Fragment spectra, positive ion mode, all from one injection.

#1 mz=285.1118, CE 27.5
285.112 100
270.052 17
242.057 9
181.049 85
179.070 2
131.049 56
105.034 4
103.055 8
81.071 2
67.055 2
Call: Level 3: related to the [M+H]+ ion of Pinocembrin, O=C1CC(c2ccccc2)Oc2cc(O)cc(O)c21, with +C2H4 (+28.0313 Da). So [M+H]+ of C17H16O4. Treat the relationship as a lead only.
Peaks: 285.112: precursor; 181.049: C9H9O4+; 179.070: C10H11O3+; 131.049: C9H7O+; 103.055: C8H7+

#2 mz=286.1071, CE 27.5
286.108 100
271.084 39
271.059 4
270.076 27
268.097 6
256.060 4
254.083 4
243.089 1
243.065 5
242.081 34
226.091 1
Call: Ion C16H16NO4+, likely [M+H]+ of C16H15NO4; structure open.
Peaks: 286.108: precursor; 271.084: C15H13NO4+•; 270.076: C15H12NO4+; 268.097: C16H14NO3+; 256.060: C14H10NO4+; 243.065: C14H11O4+; 242.081: C14H12NO3+

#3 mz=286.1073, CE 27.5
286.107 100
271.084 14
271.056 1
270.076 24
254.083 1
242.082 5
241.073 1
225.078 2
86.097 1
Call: Ion C16H16NO4+, likely [M+H]+ of C16H15NO4; structure open.
Peaks: 286.107: precursor; 271.084: C15H13NO4+•; 270.076: C15H12NO4+; 242.082: C14H12NO3+

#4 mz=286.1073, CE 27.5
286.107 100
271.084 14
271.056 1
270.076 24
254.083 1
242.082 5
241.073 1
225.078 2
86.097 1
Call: Ion C16H16NO4+, likely [M+H]+ of C16H15NO4; structure open.
Peaks: 286.107: precursor; 271.084: C15H13NO4+•; 270.076: C15H12NO4+; 242.082: C14H12NO3+

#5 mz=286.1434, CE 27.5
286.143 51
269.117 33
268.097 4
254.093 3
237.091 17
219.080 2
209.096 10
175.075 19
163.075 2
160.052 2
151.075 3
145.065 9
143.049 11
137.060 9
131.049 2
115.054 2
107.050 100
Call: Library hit: Coclaurine; C17H19NO3; [M+H]+; COc1cc2c(cc1O)C(Cc1ccc(O)cc1)NCC2.
Peaks: 286.143: precursor; 269.117: C17H17O3+; 237.091: C16H13O2+; 219.080: C16H11O+; 209.096: C15H13O+; 175.075: C11H11O2+; 163.075: C10H11O2+; 151.075: C9H11O2+; 145.065: C10H9O+; 143.049: C10H7O+; 137.060: C8H9O2+; 131.049: C9H7O+; 115.054: C9H7+; 107.050: C7H7O+ hydroxybenzyl

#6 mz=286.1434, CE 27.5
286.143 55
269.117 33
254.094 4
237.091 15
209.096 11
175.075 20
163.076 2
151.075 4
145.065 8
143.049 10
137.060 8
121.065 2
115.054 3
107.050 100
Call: Level 2: Coclaurine | C17H19NO3 | [M+H]+ | c12cc(O)c(OC)cc1CCNC2Cc1ccc(O)cc1.
Peaks: 286.143: precursor; 269.117: C17H17O3+; 237.091: C16H13O2+; 209.096: C15H13O+; 175.075: C11H11O2+; 163.076: C10H11O2+; 151.075: C9H11O2+; 145.065: C10H9O+; 143.049: C10H7O+; 137.060: C8H9O2+; 121.065: C8H9O+; 115.054: C9H7+; 107.050: C7H7O+ hydroxybenzyl

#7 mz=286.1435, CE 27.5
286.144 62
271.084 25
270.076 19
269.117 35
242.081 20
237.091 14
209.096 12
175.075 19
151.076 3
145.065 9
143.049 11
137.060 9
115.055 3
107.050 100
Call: [M+H]+ of Coclaurine (C17H19NO3); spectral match. COc1cc2c(cc1O)C(Cc1ccc(O)cc1)NCC2 A positional isomer or stereoisomer could give the same spectrum.
Peaks: 286.144: precursor; 269.117: C17H17O3+; 237.091: C16H13O2+; 209.096: C15H13O+; 175.075: C11H11O2+; 151.076: C9H11O2+; 145.065: C10H9O+; 143.049: C10H7O+; 137.060: C8H9O2+; 115.055: C9H7+; 107.050: C7H7O+ hydroxybenzyl

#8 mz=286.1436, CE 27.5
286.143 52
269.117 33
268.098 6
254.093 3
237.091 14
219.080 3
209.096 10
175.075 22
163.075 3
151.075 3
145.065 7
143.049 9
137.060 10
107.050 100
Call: C17H19NO3, seen as [M+H]+. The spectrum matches Coclaurine, COc1cc2c(cc1O)C(Cc1ccc(O)cc1)NCC2 (MSI level 2).
Peaks: 286.143: precursor; 269.117: C17H17O3+; 237.091: C16H13O2+; 219.080: C16H11O+; 209.096: C15H13O+; 175.075: C11H11O2+; 163.075: C10H11O2+; 151.075: C9H11O2+; 145.065: C10H9O+; 143.049: C10H7O+; 137.060: C8H9O2+; 107.050: C7H7O+ hydroxybenzyl

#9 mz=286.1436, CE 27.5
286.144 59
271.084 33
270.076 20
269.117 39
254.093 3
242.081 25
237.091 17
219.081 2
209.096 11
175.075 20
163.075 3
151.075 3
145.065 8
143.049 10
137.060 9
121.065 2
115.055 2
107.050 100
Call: [M+H]+, C17H19NO3, COc1cc2c(cc1O)C(Cc1ccc(O)cc1)NCC2, Coclaurine [level 2] Regioisomers cannot be ruled out by MS2.
Peaks: 286.144: precursor; 269.117: C17H17O3+; 237.091: C16H13O2+; 219.081: C16H11O+; 209.096: C15H13O+; 175.075: C11H11O2+; 163.075: C10H11O2+; 151.075: C9H11O2+; 145.065: C10H9O+; 143.049: C10H7O+; 137.060: C8H9O2+; 121.065: C8H9O+; 115.055: C9H7+; 107.050: C7H7O+ hydroxybenzyl

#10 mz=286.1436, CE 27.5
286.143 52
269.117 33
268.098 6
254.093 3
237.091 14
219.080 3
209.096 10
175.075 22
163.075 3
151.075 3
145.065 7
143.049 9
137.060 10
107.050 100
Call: Level 2: Coclaurine | C17H19NO3 | [M+H]+ | COc1cc2c(cc1O)C(Cc1ccc(O)cc1)NCC2.
Peaks: 286.143: precursor; 269.117: C17H17O3+; 237.091: C16H13O2+; 219.080: C16H11O+; 209.096: C15H13O+; 175.075: C11H11O2+; 163.075: C10H11O2+; 151.075: C9H11O2+; 145.065: C10H9O+; 143.049: C10H7O+; 137.060: C8H9O2+; 107.050: C7H7O+ hydroxybenzyl

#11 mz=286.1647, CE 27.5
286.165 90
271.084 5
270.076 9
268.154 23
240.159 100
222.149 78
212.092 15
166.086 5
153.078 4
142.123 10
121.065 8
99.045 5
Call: Ion C14H24NO5+, likely [M+H]+ of C14H23NO5; structure open. Class: Carboxylic acids and derivatives.
Peaks: 286.165: precursor; 268.154: C14H22NO4+; 240.159: C13H22NO3+; 222.149: C13H20NO2+; 212.092: C10H14NO4+; 166.086: C9H12NO2+; 142.123: C8H16NO+; 121.065: C8H9O+; 99.045: C5H7O2+

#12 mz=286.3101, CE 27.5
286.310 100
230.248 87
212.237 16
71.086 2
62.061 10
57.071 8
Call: Ion C18H40NO+, likely [M+H]+ of C18H39NO; structure open.
Peaks: 286.310: precursor; 230.248: C14H32NO+; 212.237: C14H30N+; 62.061: C2H8NO+; 57.071: C4H9+

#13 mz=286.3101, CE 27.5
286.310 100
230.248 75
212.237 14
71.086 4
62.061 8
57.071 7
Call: Composition C18H40NO+; not identified further.
Peaks: 286.310: precursor; 230.248: C14H32NO+; 212.237: C14H30N+; 71.086: C5H11+; 62.061: C2H8NO+; 57.071: C4H9+

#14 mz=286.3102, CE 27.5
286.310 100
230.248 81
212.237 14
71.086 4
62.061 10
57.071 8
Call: Ion C18H40NO+, likely [M+H]+ of C18H39NO; structure open.
Peaks: 286.310: precursor; 230.248: C14H32NO+; 212.237: C14H30N+; 71.086: C5H11+; 62.061: C2H8NO+; 57.071: C4H9+

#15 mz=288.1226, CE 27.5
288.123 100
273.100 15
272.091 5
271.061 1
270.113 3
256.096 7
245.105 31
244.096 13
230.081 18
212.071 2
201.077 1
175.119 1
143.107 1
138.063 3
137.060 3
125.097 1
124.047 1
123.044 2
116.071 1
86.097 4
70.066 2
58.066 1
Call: Ion C16H18NO4+, likely [M+H]+ of C16H17NO4; structure open.
Peaks: 288.123: precursor; 273.100: C15H15NO4+•; 272.091: C15H14NO4+; 270.113: C16H16NO3+; 256.096: C15H14NO3+; 245.105: C14H15NO3+•; 244.096: C14H14NO3+; 230.081: C13H12NO3+; 212.071: C13H10NO2+; 137.060: C8H9O2+; 123.044: C7H7O2+; 86.097: C5H12N+; 70.066: C4H8N+

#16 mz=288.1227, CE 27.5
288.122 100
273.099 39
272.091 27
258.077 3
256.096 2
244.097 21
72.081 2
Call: Ion C16H18NO4+, likely [M+H]+ of C16H17NO4; structure open.
Peaks: 288.122: precursor; 273.099: C15H15NO4+•; 272.091: C15H14NO4+; 258.077: C14H12NO4+; 256.096: C15H14NO3+; 244.097: C14H14NO3+; 72.081: C4H10N+

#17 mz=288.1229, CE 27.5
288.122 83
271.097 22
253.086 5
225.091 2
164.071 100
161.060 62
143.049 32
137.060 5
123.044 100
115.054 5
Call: C16H17NO4, seen as [M+H]+. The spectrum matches Tetrahydropapaveroline, Oc1ccc(CC2NCCc3cc(O)c(O)cc32)cc1O (MSI level 2).
Peaks: 288.122: precursor; 271.097: C16H15O4+; 253.086: C16H13O3+; 225.091: C15H13O2+; 164.071: C9H10NO2+ (*C1NCCc2cc(O)c(O)cc21); 161.060: C10H9O2+; 143.049: C10H7O+; 137.060: C8H9O2+; 123.044: C7H7O2+ (*Cc1ccc(O)c(O)c1); 115.054: C9H7+

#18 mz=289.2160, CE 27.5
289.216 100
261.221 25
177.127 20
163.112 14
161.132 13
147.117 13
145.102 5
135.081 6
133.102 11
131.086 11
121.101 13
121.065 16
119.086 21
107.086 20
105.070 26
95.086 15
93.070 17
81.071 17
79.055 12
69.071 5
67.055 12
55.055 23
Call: Composition C19H29O2+; not identified further.
Peaks: 289.216: precursor; 261.221: C18H29O+; 177.127: C12H17O+; 163.112: C11H15O+; 161.132: C12H17+; 147.117: C11H15+; 145.102: C11H13+; 135.081: C9H11O+; 133.102: C10H13+; 131.086: C10H11+; 121.101: C9H13+; 121.065: C8H9O+; 119.086: C9H11+; 107.086: C8H11+; 105.070: C8H9+; 95.086: C7H11+; 93.070: C7H9+; 81.071: C6H9+; 79.055: C6H7+; 69.071: C5H9+; 67.055: C5H7+; 55.055: C4H7+

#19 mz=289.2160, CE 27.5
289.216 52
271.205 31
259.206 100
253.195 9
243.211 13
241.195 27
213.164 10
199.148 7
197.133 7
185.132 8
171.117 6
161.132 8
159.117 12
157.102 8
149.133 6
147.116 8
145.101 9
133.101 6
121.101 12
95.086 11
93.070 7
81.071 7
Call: Composition C19H29O2+; not identified further.
Peaks: 289.216: precursor; 271.205: C19H27O+; 259.206: C18H27O+; 253.195: C19H25+; 243.211: C18H27+; 241.195: C18H25+; 213.164: C16H21+; 199.148: C15H19+; 185.132: C14H17+; 171.117: C13H15+; 161.132: C12H17+; 159.117: C12H15+; 157.102: C12H13+; 149.133: C11H17+; 147.116: C11H15+; 145.101: C11H13+; 133.101: C10H13+; 121.101: C9H13+; 95.086: C7H11+; 93.070: C7H9+; 81.071: C6H9+

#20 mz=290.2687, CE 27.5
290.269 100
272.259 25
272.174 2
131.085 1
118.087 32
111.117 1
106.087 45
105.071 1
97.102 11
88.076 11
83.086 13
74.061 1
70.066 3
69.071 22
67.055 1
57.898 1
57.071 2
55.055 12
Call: Ion C16H36NO3+, likely [M+H]+ of C16H35NO3; structure open.
Peaks: 290.269: precursor; 272.259: C16H34NO2+; 118.087: C5H12NO2+; 106.087: C4H12NO2+; 97.102: C7H13+; 88.076: C4H10NO+; 83.086: C6H11+; 70.066: C4H8N+; 69.071: C5H9+; 55.055: C4H7+

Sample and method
Source given for the study: Coptis chinensis
MS platform: Q Exactive
Project: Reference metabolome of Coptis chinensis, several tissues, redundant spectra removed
